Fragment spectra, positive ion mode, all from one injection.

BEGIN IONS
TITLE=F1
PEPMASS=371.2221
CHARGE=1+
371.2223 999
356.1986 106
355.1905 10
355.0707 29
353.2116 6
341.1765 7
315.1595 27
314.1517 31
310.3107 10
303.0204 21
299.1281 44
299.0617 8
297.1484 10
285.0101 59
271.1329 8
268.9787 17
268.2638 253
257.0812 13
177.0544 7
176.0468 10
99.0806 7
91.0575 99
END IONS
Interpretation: Unassigned. Retention time: 727 s.

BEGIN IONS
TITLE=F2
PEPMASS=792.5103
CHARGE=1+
485.3117 103 C26H45O8+
425.2906 183 C24H41O6+
411.2755 28
397.2589 149 C22H37O6+
355.2488 30
284.3315 144 C19H42N+
257.1023 645 C12H17O6+
243.0865 85 C11H15O6+
241.1438 130 C13H21O4+
239.2375 32
229.0710 87 C10H13O6+
211.2060 361 C14H27O+
197.0811 92 C10H13O4+
189.1484 47 C10H21O3+
187.1331 239 C10H19O3+
187.0608 87 C8H11O5+
173.1175 299 C9H17O3+
169.0499 138 C8H9O4+
157.1230 27
155.1072 99 C9H15O2+
137.1329 53 C10H17+
127.0391 999 C6H7O3+
123.1169 79 C9H15+
111.1171 66 C8H15+
109.1013 292 C8H13+
109.0285 921 C6H5O2+
103.0391 59 C4H7O3+
99.0444 50 C5H7O2+
97.1014 78 C7H13+
97.0285 81 C5H5O2+
95.0856 280 C7H11+
85.1014 127 C6H13+
85.0286 26
83.0858 72 C6H11+
81.0701 127 C6H9+
81.0338 274 C5H5O+
END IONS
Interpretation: C40H74NO14+; most likely C40H70O14 as [M+NH4]+. No structure assigned. Likely class: Saccharolipids. (p = 0.92). Retention time: 728 s.

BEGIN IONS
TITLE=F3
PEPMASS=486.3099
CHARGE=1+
403.9590 14
363.3111 999 C20H43O5+
257.2472 40
234.0920 13
195.1228 338 C8H19O5+
177.1126 89 C8H17O4+
151.0964 44 C6H15O4+
133.0861 262 C6H13O3+
124.0872 15
113.1328 15
111.1167 17
110.1046 18
109.1016 35
107.0705 51 C4H11O3+
97.1013 23
95.1043 11
95.0856 26
89.0599 586 C4H9O2+
85.1015 86 C6H13+
83.0857 30
78.0926 11
END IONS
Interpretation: The ion is C22H48NO8S+. Another ion of the same compound would help confirm this. (p = 0.93). Retention time: 730 s.

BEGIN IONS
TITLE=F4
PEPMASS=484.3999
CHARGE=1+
299.2583 142 C18H35O3+
298.2742 202 C18H36NO2+
281.2479 81 C18H33O2+
280.2637 99 C18H34NO+
263.2372 186 C18H31O+
245.2267 164 C18H29+
179.1431 29
175.1483 35
173.1174 963 C9H17O3+
172.1333 999 C9H18NO2+
165.1274 31
163.1482 37
161.1326 57 C12H17+
155.1427 54 C10H19O+
155.1068 360 C9H15O2+
151.1119 32
149.1326 34
147.1169 51 C11H15+
141.1276 51 C9H17O+
137.1326 40 C10H17+
137.0963 87 C9H13O+
135.1170 35
133.1013 67 C10H13+
123.1169 73 C9H15+
121.1012 58 C9H13+
119.0856 94 C9H11+
111.1169 59 C8H15+
111.0805 46 C7H11O+
109.1013 702 C8H13+
107.0856 41 C8H11+
97.1012 130 C7H13+
95.0856 210 C7H11+
93.0699 48 C7H9+
91.0542 34
83.0857 152 C6H11+
81.0701 172 C6H9+
END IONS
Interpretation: Best ion formula, uncertain: C28H54NO5+. (p = 0.90). Retention time: 733 s.

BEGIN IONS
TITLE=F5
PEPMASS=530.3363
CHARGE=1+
407.3372 999 C22H47O6+
363.3123 32
301.2751 37
257.2473 102 C16H33O2+
239.1488 238 C10H23O6+
234.8626 22
221.1373 18
213.2210 22
195.1235 27
177.1125 126 C8H17O4+
151.0976 47 C6H15O4+
133.0861 539 C6H13O3+
124.0875 20
117.0910 32
111.1170 32
107.0702 20
97.1012 29
91.8651 29
89.0599 815 C4H9O2+
87.0918 43
85.1014 124 C6H13+
76.0401 19
END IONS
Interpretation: The ion is C24H52NO9S+. Another ion of the same compound would help confirm this. (p = 0.95). Retention time: 737 s.

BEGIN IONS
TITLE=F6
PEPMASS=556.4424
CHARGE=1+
556.4419 13 precursor
539.4163 69 C28H59O9+
476.3531 10
474.3477 27
371.2280 41 C16H35O9+
327.2023 13
301.2739 35
283.1755 17
257.2478 69 C16H33O2+
239.1492 12
221.1386 24
213.2215 22
177.1124 166 C8H17O4+
169.1954 17
133.0860 503 C6H13O3+
131.0704 18
117.0911 60 C6H13O2+
113.1324 17
111.1169 34
107.0704 33
99.1169 29
97.1013 39
89.0598 999 C4H9O2+
87.0442 48 C4H7O2+
85.1014 179 C6H13+
83.0857 17
END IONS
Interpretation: The ion is C28H62NO9+. Likely class: Organooxygen compounds. (p = 1.00). Retention time: 774 s.

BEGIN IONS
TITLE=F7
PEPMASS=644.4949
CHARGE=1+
627.4664 30
564.4080 33
562.3994 42
519.3766 32
346.6864 21
301.2737 28
276.1758 17
257.2480 90 C16H33O2+
249.0209 17
213.2221 27
177.1123 130 C8H17O4+
133.0860 543 C6H13O3+
131.0704 23
117.0911 99 C6H13O2+
107.0705 48 C4H11O3+
99.1168 33
97.1013 40 C7H13+
89.0598 999 C4H9O2+
87.0443 86 C4H7O2+
85.1014 179 C6H13+
83.0856 31
END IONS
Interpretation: The ion is C32H70NO11+. Likely class: Organooxygen compounds. (p = 0.99). Retention time: 811 s.

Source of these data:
Source given for the study: environmental samples
Acquired on: Q Exactive
Preparation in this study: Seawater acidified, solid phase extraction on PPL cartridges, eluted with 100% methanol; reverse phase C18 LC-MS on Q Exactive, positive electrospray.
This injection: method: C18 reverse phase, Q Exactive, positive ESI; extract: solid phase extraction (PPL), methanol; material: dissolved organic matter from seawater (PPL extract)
Dataset: Lab ETNP 2017 and 2018
